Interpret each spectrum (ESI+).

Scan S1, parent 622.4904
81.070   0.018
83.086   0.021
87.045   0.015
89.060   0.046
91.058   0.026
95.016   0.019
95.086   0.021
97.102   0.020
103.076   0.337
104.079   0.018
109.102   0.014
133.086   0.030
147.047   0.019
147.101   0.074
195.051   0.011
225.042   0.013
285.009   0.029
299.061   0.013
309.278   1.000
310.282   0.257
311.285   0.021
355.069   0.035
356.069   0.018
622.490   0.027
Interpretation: Likely formula C33H64O9 ([M+NH4]+, ion C33H68NO9+). Class: Fatty Acyls. Retention 528 s.
Possible structures for C33H64O9 [M+NH4]+ (probability): CCCCCCCCC=CCCCCCCCC(=O)OCCOCCOCCOCCOCCOCCOCCOC (in silico), p=0.17; none of these, p=0.83
Peak formulas, by exact mass: m/z 103.076 C5H11O2+; m/z 147.101 C7H15O3+; m/z 309.278 C20H37O2+; m/z 622.490 precursor

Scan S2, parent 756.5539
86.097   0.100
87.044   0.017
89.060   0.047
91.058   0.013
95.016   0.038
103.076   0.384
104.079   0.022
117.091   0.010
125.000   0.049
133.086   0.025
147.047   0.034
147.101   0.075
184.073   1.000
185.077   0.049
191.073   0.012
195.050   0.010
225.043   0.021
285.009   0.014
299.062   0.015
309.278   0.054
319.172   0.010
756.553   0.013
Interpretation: Fragments are those of a phosphatidylcholine. Mass fits PC 34:3, C42H78NO8P, as [M+H]+. Retention 534 s.
Peak formulas, by exact mass: m/z 86.097 C5H12N+; m/z 103.076 C5H11O2+; m/z 125.000 C2H6O4P+; m/z 147.101 C7H15O3+; m/z 184.073 C5H15NO4P+; m/z 309.278 C20H37O2+; m/z 756.553 precursor

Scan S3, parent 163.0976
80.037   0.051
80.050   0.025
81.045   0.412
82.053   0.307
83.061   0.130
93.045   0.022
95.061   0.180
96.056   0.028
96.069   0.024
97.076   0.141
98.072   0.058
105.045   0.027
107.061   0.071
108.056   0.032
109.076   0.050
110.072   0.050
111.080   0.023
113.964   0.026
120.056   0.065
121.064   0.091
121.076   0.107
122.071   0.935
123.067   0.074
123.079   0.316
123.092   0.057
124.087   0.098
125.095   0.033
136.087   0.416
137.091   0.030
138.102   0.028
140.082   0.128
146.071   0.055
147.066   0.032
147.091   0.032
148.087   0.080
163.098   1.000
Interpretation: Composition C8H11N4+; not identified further. Retention 633 s.
Peak formulas, by exact mass: m/z 81.045 C4H5N2+ (loss of C4H6N2); m/z 83.061 C4H7N2+ (loss of C4H4N2); m/z 95.061 C5H7N2+ (loss of C3H4N2); m/z 97.076 C5H9N2+ (loss of C3H2N2); m/z 98.072 C4H8N3+ (loss of C4H3N); m/z 107.061 C6H7N2+ (loss of C2H4N2); m/z 109.076 C6H9N2+ (loss of C2H2N2); m/z 110.072 C5H8N3+ (loss of C3H3N); m/z 120.056 C6H6N3+ (loss of C2H5N); m/z 121.076 C7H9N2+ (loss of CH2N2); m/z 122.071 C6H8N3+ (loss of C2H3N); m/z 123.067 C5H7N4+ (loss of C3H4); m/z 123.092 C7H11N2+ (loss of CN2); m/z 124.087 C6H10N3+ (loss of C2HN); m/z 136.087 C7H10N3+ (loss of HCN); m/z 146.071 C8H8N3+ (loss of NH3); m/z 163.098 precursor

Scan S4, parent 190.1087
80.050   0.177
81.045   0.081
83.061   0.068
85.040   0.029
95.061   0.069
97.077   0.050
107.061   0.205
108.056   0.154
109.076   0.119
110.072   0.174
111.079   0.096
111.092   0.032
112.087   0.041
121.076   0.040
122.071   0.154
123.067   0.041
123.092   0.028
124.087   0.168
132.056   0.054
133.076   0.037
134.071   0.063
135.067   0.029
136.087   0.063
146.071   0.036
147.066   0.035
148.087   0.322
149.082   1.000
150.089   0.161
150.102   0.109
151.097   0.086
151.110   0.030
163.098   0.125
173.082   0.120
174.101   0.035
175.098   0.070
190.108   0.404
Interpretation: Composition C9H12N5+; not identified further. Retention 627 s.
Peak formulas, by exact mass: m/z 80.050 C5H6N+; m/z 81.045 C4H5N2+; m/z 83.061 C4H7N2+; m/z 95.061 C5H7N2+ (loss of C4H5N3); m/z 97.077 C5H9N2+ (loss of C4H3N3); m/z 107.061 C6H7N2+ (loss of C3H5N3); m/z 108.056 C5H6N3+ (loss of C4H6N2); m/z 109.076 C6H9N2+ (loss of C3H3N3); m/z 110.072 C5H8N3+ (loss of C4H4N2); m/z 112.087 C5H10N3+ (loss of C4H2N2); m/z 122.071 C6H8N3+ (loss of C3H4N2); m/z 123.067 C5H7N4+ (loss of C4H5N); m/z 124.087 C6H10N3+ (loss of C3H2N2); m/z 132.056 C7H6N3+ (loss of C2H6N2); m/z 134.071 C7H8N3+ (loss of C2H4N2); m/z 136.087 C7H10N3+ (loss of C2H2N2); m/z 148.087 C8H10N3+ (loss of CH2N2); m/z 149.082 C7H9N4+ (loss of C2H3N); m/z 150.102 C8H12N3+ (loss of CN2); m/z 151.097 C7H11N4+ (loss of C2HN); m/z 163.098 C8H11N4+ (loss of HCN); m/z 173.082 C9H9N4+ (loss of NH3); m/z 190.108 precursor

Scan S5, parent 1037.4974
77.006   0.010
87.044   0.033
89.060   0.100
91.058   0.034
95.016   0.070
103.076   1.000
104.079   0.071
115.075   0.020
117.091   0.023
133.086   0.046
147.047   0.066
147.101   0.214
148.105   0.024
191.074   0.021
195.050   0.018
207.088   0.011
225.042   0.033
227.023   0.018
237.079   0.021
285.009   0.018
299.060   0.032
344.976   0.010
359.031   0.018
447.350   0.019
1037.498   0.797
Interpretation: Not annotated. Retention 566 s.

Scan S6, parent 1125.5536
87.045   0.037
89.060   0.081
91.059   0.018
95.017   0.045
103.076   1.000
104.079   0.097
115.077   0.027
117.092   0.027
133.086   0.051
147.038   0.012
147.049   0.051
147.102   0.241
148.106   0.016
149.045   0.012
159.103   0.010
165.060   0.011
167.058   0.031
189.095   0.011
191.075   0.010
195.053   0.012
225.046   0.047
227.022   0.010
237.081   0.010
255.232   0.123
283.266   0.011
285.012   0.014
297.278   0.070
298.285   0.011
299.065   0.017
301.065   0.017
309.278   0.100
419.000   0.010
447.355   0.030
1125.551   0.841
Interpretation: Unknown. Retention 562 s.

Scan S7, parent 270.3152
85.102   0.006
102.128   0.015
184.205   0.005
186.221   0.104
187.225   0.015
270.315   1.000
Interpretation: Composition C18H40N+; not identified further. Class: Organonitrogen compounds. Retention 620 s.
Peak formulas, by exact mass: m/z 85.102 C6H13+; m/z 102.128 C6H16N+; m/z 184.205 C12H26N+ (loss of C6H14); m/z 186.221 C12H28N+ (loss of C6H12); m/z 270.315 precursor

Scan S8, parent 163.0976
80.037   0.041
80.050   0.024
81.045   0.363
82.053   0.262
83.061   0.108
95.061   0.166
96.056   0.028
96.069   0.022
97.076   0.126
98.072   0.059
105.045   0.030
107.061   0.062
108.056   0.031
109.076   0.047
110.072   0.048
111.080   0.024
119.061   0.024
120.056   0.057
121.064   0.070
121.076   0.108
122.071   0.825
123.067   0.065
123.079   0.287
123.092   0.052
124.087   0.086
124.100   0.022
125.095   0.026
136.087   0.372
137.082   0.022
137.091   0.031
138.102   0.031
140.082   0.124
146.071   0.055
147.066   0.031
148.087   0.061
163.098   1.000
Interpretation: Composition C8H11N4+; not identified further. Retention 601 s.
Peak formulas, by exact mass: m/z 81.045 C4H5N2+ (loss of C4H6N2); m/z 83.061 C4H7N2+ (loss of C4H4N2); m/z 95.061 C5H7N2+ (loss of C3H4N2); m/z 97.076 C5H9N2+ (loss of C3H2N2); m/z 98.072 C4H8N3+ (loss of C4H3N); m/z 107.061 C6H7N2+ (loss of C2H4N2); m/z 109.076 C6H9N2+ (loss of C2H2N2); m/z 110.072 C5H8N3+ (loss of C3H3N); m/z 120.056 C6H6N3+ (loss of C2H5N); m/z 121.076 C7H9N2+ (loss of CH2N2); m/z 122.071 C6H8N3+ (loss of C2H3N); m/z 123.067 C5H7N4+ (loss of C3H4); m/z 123.092 C7H11N2+ (loss of CN2); m/z 124.087 C6H10N3+ (loss of C2HN); m/z 136.087 C7H10N3+ (loss of HCN); m/z 146.071 C8H8N3+ (loss of NH3); m/z 163.098 precursor

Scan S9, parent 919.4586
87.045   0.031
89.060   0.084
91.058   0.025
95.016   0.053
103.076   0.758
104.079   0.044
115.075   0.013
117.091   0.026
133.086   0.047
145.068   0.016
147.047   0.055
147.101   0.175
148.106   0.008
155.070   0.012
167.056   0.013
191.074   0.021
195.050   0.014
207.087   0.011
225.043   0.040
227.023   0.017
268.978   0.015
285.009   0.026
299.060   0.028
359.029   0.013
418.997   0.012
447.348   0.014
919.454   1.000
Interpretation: Not annotated. Retention 534 s.

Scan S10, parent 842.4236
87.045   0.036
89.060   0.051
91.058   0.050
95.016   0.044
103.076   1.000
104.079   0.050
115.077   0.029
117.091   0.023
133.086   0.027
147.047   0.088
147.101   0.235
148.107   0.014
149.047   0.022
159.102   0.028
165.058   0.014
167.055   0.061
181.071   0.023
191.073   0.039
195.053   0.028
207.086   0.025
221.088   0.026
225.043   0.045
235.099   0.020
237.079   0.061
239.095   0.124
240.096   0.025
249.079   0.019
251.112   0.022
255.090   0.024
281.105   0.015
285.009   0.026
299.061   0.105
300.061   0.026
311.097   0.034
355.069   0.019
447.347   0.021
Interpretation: Unknown. Retention 585 s.

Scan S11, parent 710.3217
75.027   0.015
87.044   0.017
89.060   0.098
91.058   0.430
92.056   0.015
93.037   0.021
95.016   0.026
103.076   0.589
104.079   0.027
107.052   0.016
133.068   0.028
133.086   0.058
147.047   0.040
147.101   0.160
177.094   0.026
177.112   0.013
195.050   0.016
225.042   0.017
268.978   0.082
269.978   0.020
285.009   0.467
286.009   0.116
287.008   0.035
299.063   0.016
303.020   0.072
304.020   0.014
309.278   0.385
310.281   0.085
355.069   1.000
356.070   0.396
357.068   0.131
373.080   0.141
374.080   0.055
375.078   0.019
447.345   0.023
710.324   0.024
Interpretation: Unknown. Retention 519 s.

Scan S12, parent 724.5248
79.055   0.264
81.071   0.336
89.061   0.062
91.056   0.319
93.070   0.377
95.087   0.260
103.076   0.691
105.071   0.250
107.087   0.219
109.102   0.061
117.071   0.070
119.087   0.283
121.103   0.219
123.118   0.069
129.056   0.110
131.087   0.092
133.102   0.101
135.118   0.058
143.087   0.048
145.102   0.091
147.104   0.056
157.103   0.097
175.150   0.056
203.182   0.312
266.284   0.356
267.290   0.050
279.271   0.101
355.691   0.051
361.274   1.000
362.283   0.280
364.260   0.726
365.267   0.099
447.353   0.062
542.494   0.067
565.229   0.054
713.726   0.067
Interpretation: Composition C41H75NO7P+; not identified further. Class: Glycerophospholipids. Retention 653 s.
Peak formulas, by exact mass: m/z 79.055 C6H7+; m/z 81.071 C6H9+; m/z 91.056 C7H7+; m/z 93.070 C7H9+; m/z 95.087 C7H11+; m/z 103.076 C5H11O2+; m/z 105.071 C8H9+; m/z 107.087 C8H11+; m/z 109.102 C8H13+; m/z 117.071 C9H9+; m/z 119.087 C9H11+; m/z 121.103 C9H13+; m/z 123.118 C9H15+; m/z 129.056 C6H9O3+; m/z 131.087 C10H11+; m/z 135.118 C10H15+; m/z 143.087 C11H11+; m/z 145.102 C11H13+; m/z 147.104 C7H15O3+; m/z 157.103 C12H13+; m/z 175.150 C13H19+; m/z 203.182 C15H23+; m/z 266.284 C18H36N+; m/z 279.271 C19H35O+; m/z 361.274 C23H37O3+; m/z 364.260 C18H39NO4P+; m/z 365.267 C22H37O4+; m/z 542.494 C36H64NO2+

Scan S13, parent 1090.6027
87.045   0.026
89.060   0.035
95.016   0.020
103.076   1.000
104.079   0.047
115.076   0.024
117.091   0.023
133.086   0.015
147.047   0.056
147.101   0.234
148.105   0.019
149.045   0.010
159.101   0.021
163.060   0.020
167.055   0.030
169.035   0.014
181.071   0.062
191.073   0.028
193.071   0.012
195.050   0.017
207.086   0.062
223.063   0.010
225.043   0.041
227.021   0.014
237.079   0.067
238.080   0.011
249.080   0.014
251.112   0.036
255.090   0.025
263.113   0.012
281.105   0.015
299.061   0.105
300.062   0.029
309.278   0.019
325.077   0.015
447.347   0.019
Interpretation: Unassigned. Retention 520 s.

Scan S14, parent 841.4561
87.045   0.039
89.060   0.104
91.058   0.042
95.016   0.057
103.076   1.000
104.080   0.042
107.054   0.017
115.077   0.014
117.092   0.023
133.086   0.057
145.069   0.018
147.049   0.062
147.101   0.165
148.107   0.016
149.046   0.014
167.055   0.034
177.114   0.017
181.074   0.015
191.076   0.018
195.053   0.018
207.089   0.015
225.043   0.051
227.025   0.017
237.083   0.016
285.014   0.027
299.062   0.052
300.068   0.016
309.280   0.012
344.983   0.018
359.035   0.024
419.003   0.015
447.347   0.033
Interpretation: Unassigned. Retention 639 s.

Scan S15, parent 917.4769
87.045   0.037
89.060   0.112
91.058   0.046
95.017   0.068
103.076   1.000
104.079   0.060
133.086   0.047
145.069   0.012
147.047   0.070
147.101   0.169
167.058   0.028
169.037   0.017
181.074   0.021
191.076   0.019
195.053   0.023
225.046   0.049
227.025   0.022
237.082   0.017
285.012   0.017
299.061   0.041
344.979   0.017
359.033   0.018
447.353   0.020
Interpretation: Unknown. Retention 621 s.

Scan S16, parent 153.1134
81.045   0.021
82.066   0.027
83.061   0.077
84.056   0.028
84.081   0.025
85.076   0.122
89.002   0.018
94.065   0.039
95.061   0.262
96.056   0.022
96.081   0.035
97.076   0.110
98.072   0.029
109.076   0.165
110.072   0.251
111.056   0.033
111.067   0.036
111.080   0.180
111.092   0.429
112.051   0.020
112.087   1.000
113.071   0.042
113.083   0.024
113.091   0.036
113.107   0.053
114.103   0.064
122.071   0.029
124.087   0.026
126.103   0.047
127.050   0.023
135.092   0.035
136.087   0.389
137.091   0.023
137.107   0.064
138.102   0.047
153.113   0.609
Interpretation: Composition C7H13N4+; not identified further. Retention 643 s.
Peak formulas, by exact mass: m/z 83.061 C4H7N2+ (loss of C3H6N2); m/z 85.076 C4H9N2+ (loss of C3H4N2); m/z 95.061 C5H7N2+ (loss of C2H6N2); m/z 97.076 C5H9N2+ (loss of C2H4N2); m/z 109.076 C6H9N2+ (loss of CH4N2); m/z 110.072 C5H8N3+ (loss of C2H5N); m/z 111.092 C6H11N2+ (loss of CH2N2); m/z 112.087 C5H10N3+ (loss of C2H3N); m/z 113.107 C6H13N2+ (loss of CN2); m/z 114.103 C5H12N3+ (loss of C2HN); m/z 126.103 C6H12N3+ (loss of HCN); m/z 136.087 C7H10N3+ (loss of NH3); m/z 153.113 precursor

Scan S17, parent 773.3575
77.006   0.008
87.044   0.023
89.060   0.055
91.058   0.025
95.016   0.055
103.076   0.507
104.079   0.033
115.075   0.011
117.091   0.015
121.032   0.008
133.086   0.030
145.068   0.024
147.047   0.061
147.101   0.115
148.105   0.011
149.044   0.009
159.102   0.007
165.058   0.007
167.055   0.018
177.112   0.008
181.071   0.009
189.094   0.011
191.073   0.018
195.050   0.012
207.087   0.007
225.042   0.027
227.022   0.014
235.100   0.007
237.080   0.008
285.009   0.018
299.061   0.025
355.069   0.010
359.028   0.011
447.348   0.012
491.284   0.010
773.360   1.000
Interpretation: Unassigned. Retention 556 s.

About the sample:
Sample origin: Homo sapiens
MS platform: Q Exactive
Study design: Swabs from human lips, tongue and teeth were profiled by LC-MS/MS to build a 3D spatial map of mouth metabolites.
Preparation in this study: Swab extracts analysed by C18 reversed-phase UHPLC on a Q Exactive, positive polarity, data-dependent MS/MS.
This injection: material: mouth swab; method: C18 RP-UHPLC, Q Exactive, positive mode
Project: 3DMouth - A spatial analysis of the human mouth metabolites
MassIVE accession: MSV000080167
